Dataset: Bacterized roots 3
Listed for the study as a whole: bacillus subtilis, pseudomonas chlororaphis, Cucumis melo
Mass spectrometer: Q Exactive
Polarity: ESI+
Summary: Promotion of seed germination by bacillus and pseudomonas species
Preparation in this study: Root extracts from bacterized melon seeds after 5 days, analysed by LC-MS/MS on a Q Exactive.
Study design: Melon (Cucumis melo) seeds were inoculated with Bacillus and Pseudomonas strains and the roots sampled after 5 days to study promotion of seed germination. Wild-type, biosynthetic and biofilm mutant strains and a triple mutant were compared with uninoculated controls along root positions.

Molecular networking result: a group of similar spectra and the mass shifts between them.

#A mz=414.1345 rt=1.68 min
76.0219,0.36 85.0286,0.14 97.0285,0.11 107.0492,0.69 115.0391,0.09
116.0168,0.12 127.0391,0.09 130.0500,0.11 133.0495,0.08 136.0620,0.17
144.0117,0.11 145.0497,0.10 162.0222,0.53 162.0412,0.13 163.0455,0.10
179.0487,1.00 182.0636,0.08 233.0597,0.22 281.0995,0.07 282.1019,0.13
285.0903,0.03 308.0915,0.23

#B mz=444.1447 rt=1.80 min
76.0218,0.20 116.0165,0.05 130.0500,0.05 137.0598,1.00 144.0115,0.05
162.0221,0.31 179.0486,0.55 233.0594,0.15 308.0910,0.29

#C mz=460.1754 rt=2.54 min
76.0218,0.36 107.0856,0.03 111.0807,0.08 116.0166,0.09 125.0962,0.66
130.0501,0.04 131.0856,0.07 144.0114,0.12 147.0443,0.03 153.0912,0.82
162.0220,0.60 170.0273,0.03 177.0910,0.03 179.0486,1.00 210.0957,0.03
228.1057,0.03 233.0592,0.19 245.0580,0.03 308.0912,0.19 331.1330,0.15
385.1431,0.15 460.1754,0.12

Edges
C vs B: delta m/z 16.0308, +CH4
B vs A: delta m/z 30.0102, +CH2O

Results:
B: Level 2: C18H25N3O8S | [M+H]+ | COc1cc(CNC(CCC(=O)NC(CS)C(=O)NCC(=O)O)C(=O)O)ccc1O
C: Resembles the [M+H]+ spectrum of *NC(CCC(=O)NC(CS)C(=O)NCC(=O)O)C(=O)O with * = one 10:2 acyl chain (m/z 458.1955); the precursor differs by +O -CH2. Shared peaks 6, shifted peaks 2. That gives C19H29N3O8S ([M+H]+). The link is tentative.
A: Likely formula C17H23N3O7S ([M+H]+, ion C17H24N3O7S+).
